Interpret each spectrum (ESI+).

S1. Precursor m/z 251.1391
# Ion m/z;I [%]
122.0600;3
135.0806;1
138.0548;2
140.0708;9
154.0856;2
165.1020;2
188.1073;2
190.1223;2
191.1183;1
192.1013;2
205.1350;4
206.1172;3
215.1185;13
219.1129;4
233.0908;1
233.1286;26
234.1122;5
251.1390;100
The ion is C13H19N2O3+. Retention time: 2.7 min.
Fragment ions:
- 251.1390: precursor
- 234.1122: C13H16NO3+
- 233.1286: C13H17N2O2+
- 219.1129: C12H15N2O2+
- 215.1185: C13H15N2O+
- 206.1172: C12H16NO2+
- 192.1013: C11H14NO2+
- 191.1183: C11H15N2O+
- 190.1223: C12H16NO+
- 188.1073: C12H14NO+
- 165.1020: C9H13N2O+
- 154.0856: C8H12NO2+
- 140.0708: C7H10NO2+
- 138.0548: C7H8NO2+
- 122.0600: C7H8NO+

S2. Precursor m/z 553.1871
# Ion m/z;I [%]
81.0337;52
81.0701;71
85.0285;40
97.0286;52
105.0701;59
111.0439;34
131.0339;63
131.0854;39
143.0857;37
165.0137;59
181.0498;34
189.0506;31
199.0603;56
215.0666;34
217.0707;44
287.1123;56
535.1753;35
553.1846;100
Formula only (level 4): C21H32N2O15, [M+H]+. Retention time: 2.7 min.
Fragment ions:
- 553.1846: precursor
- 535.1753: C21H31N2O14+
- 287.1123: C13H19O7+
- 217.0707: C9H13O6+
- 215.0666: C8H11N2O5+
- 199.0603: C9H11O5+
- 189.0506: C6H9N2O5+
- 181.0498: C9H9O4+
- 165.0137: C3H5N2O6+
- 143.0857: C11H11+
- 131.0854: C10H11+
- 131.0339: C5H7O4+
- 111.0439: C6H7O2+
- 105.0701: C8H9+
- 97.0286: C5H5O2+
- 85.0285: C4H5O2+
- 81.0701: C6H9+
- 81.0337: C5H5O+

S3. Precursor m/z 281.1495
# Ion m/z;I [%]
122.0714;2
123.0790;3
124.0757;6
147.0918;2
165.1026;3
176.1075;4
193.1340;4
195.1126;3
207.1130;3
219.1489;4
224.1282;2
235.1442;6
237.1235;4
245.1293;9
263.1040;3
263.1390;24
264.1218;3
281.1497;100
The ion is C14H21N2O4+. Retention time: 2.7 min.
Fragment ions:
- 281.1497: precursor
- 263.1390: C14H19N2O3+
- 245.1293: C14H17N2O2+
- 237.1235: C12H17N2O3+
- 235.1442: C13H19N2O2+
- 224.1282: C12H18NO3+
- 219.1489: C13H19N2O+
- 207.1130: C11H15N2O2+
- 195.1126: C10H15N2O2+
- 193.1340: C11H17N2O+
- 176.1075: C11H14NO+
- 165.1026: C9H13N2O+
- 147.0918: C9H11N2+
- 124.0757: C7H10NO+

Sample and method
Source given for the study: environmental samples
Acquired on: Q Exactive
Preparation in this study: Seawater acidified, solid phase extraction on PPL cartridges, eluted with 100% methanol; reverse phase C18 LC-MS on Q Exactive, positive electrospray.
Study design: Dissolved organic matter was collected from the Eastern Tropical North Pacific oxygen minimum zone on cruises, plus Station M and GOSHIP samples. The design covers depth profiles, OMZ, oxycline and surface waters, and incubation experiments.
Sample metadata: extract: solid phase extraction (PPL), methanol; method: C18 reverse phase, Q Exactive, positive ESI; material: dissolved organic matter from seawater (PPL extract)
Study: Lab ETNP 2017 and 2018
Tags: DOM, marine metabolomes
